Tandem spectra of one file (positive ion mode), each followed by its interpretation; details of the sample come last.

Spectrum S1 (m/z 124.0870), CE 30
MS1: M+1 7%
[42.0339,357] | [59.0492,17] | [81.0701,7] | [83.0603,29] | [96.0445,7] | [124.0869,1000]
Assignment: The ion is C6H10N3+. RT = 4.8 min.
Peaks:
124.0869 = precursor
83.0603 = C4H7N2+
42.0339 = C2H4N+

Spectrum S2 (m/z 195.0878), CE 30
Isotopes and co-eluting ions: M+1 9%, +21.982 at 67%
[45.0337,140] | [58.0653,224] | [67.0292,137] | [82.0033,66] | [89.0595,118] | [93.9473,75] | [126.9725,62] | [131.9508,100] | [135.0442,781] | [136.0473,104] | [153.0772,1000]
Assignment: The ion is C8H11N4O2+. RT = 4.8 min.
Peaks:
153.0772 = C6H9N4O+
67.0292 = C3H3N2+
58.0653 = C3H8N+
45.0337 = C2H5O+

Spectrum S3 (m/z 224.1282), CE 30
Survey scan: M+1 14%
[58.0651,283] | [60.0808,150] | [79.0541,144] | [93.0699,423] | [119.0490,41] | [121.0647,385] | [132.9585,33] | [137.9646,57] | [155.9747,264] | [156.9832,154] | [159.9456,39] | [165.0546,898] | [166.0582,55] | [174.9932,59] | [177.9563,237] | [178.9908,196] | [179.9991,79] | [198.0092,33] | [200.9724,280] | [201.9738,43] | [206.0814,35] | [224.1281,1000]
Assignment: The ion is C12H18NO3+. RT = 4.8 min.
Peaks:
224.1281 = precursor
165.0546 = C9H9O3+
121.0647 = C8H9O+
119.0490 = C8H7O+
93.0699 = C7H9+
79.0541 = C6H7+
60.0808 = C3H10N+
58.0651 = C3H8N+

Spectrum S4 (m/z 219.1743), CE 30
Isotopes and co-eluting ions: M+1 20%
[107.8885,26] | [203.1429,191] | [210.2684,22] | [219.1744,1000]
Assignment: The ion is C15H23O+. RT = 4.8 min.
Peaks:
219.1744 = precursor
203.1429 = C14H19O+

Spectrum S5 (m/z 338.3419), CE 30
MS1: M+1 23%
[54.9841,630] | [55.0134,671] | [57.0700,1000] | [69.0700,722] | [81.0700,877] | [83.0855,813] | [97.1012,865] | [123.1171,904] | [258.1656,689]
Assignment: The ion is C22H44NO+. RT = 4.8 min.
Peaks:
123.1171 = C9H15+
97.1012 = C7H13+
83.0855 = C6H11+
81.0700 = C6H9+
69.0700 = C5H9+
57.0700 = C4H9+

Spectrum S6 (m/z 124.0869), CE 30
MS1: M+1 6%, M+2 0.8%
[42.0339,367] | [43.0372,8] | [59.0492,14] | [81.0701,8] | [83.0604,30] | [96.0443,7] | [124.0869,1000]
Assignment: The ion is C6H10N3+. RT = 4.8 min.
Peaks:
124.0869 = precursor
83.0604 = C4H7N2+
42.0339 = C2H4N+

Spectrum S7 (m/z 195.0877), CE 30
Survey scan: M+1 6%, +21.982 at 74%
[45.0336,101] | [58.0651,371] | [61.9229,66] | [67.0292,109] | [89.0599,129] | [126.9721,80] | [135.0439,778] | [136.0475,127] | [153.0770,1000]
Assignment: The ion is C8H11N4O2+. RT = 4.8 min.
Peaks:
153.0770 = C6H9N4O+
67.0292 = C3H3N2+
58.0651 = C3H8N+
45.0336 = C2H5O+

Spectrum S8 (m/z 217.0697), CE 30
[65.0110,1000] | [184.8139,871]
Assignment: The ion is C8H10N4NaO2+. Another ion of the same compound would help confirm this. RT = 4.8 min

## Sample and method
Acquired on: Thermo Orbitrap Exploris 120
Study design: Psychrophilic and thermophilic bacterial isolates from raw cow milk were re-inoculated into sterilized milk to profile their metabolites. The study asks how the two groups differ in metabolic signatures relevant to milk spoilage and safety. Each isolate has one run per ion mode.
Method: positive ion mode
Strain: isolate ER1
Group: thermophile
Material: sterilized milk culture
Treatment: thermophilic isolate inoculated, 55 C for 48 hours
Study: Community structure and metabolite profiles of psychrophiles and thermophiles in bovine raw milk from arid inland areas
